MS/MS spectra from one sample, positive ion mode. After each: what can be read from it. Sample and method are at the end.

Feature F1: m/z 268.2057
# intense
268.205 [C19H26N+ (precursor)] / 196.112 [C14H14N+ (C5H12 lost)]
# moderate
240.175 [C17H22N+ (C2H4 lost)] / 168.080 [C12H10N+]
# faint
197.117 / 210.129 / 169.086 / 241.178 / 167.072 / 184.110 / 153.073 / 238.158 [C17H20N+ (C2H6 lost)] / 198.125 / 141.069 / 211.130
Ion formula C19H26N+; adduct and structure open. Eluted at 5.6 min.

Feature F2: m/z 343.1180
# intense
313.070 [C17H13O6+ (C2H6 lost)] / 343.117 [C19H19O6+ (precursor)] / 282.088 [C17H14O4+•] / 299.091 [C17H15O5+ (C2H4O lost)] / 328.093 [C18H16O6+•] / 327.086 [C18H15O6+ (CH4 lost)]
# moderate
314.074 / 285.075 [C16H13O5+ (C3H6O lost)] / 310.083 [C18H14O5+•] / 309.076 [C18H13O5+ (CH6O lost)] / 281.081 [C17H13O4+ (C2H6O2 lost)] / 311.090 [C18H15O5+ (CH4O lost)] / 283.092 / 297.076 [C17H13O5+ (C2H6O lost)]
# faint
300.095 / 311.056 / 253.086 [C16H13O3+ (C3H6O3 lost)] / 329.099 / 286.078 / 315.076 / 280.074 / 254.091
Neutral formula C19H18O6 ([M+H]+); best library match Scutellarein tetramethyl ether, SMILES COc1ccc(-c2cc(=O)c3c(OC)c(OC)c(OC)cc3o2)cc1. Eluted at 5.8 min.

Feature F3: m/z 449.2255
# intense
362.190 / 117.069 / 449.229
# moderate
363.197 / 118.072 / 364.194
Not annotated. Eluted at 6.2 min.

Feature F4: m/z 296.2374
# intense
296.237 [C21H30N+ (precursor)]
# moderate
196.112 [C14H14N+] / 268.205 [C19H26N+ (C2H4 lost)]
# faint
210.128 [C15H16N+ (C6H14 lost)] / 168.080 [C12H10N+] / 269.209 / 197.112 / 182.096 [C13H12N+] / 169.084 / 184.111 / 198.124
Ion formula C21H30N+; adduct and structure open. Eluted at 6.3 min.

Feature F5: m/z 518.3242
# intense
184.073 [C5H15NO4P+] / 104.106 [C5H14NO+] / 518.322 [C26H49NO7P+ (precursor)]
# moderate
125.001 / 185.076
# faint
327.186 / 500.315 / 117.072 / 86.096 / 258.111 / 460.215 / 335.257
Lipid: LPC 18:3 (C26H48NO7P, [M+H]+). Eluted at 6.5 min.

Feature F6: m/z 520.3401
# intense
184.073 [C5H15NO4P+] / 104.106 [C5H14NO+]
# moderate
520.340 [C26H51NO7P+ (precursor)] / 124.999 [C2H6O4P+] / 185.077
# faint
86.096 [C5H12N+] / 502.330 / 258.110 / 337.275
Lipid: LPC 18:2 (C26H50NO7P, [M+H]+). Eluted at 6.8 min.

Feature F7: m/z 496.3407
# intense
184.072 [C5H15NO4P+] / 117.070 [C9H9+]
# moderate
313.270 / 124.999 [C2H6O4P+] / 185.077 / 314.283 [C22H36N+] / 115.054 [C9H7+] / 240.229 / 493.272 / 239.234
Ion formula C24H51NO7P+; adduct and structure open. Eluted at 6.9 min.

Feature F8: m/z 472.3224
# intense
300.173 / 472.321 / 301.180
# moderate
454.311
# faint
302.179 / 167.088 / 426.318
Unknown. Eluted at 7.1 min.

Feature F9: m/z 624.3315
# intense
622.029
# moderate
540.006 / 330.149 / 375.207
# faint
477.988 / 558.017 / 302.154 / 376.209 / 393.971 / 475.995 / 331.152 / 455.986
Not annotated. Eluted at 7.2 min.

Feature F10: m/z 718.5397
# intense
577.520 [C37H69O4+] / 578.521
# moderate
579.531 [C37H71O4+] / 239.237 [C16H31O+] / 282.280 [C18H36NO+] / 313.274 [C19H37O3+] / 265.253 [C18H33O+] / 575.509
# faint
308.300 / 121.102 [C9H13+] / 339.294 / 306.277
PE 34:1, C39H76NO8P, [M+H]+; phosphatidylethanolamine by its class-specific fragments. Eluted at 8.2 min.

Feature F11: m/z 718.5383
# intense
577.521 / 578.523 / 282.281 / 306.277 [C20H36NO+]
# moderate
579.527 / 308.296 / 339.290 [C21H39O3+] / 307.281 / 265.249
# faint
239.239 / 313.273 / 575.504 / 283.284 / 309.303 / 109.102 / 623.495 / 576.508 / 601.509 / 247.241 / 337.273 / 97.104 / 602.518
[M+H]+ of PE 34:1, C39H76NO8P (rule-based lipid annotation). Only the total of carbons and double bonds is known. Eluted at 8.7 min.

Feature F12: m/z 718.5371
# intense
577.520 [C37H69O4+] / 578.523
# moderate
306.277 [C20H36NO+] / 282.279 [C18H36NO+] / 575.505 / 579.527 / 265.253 / 308.294 [C20H38NO+] / 307.281 / 601.522 / 313.275
# faint
263.235 [C18H31O+] / 623.503 / 577.446 / 602.524 [C35H73NO4P+] / 135.116 / 123.116 / 239.238 / 576.515 / 120.967 / 337.276 / 283.286
[M+H]+ of PE 34:1, C39H76NO8P (rule-based lipid annotation). Only the total of carbons and double bonds is known. Eluted at 9.3 min.

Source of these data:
Source given for the study: food fermentation metagenome
Mass spectrometer: maXis
Study design: Global FoodOmics study of food samples including chocolate, tea, egg, dairy and others from a plate of fermented or ethanol-extracted foods. Runs are different food items analysed by LC-MS/MS, plus solvent blanks and standards. The design is a survey of food types rather than a treatment comparison.
Material: plant
Food item: market spice
Extract: ethanol
Method: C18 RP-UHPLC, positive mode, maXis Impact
Data set: GFOP - Food - Plate6 chocolate tea egg
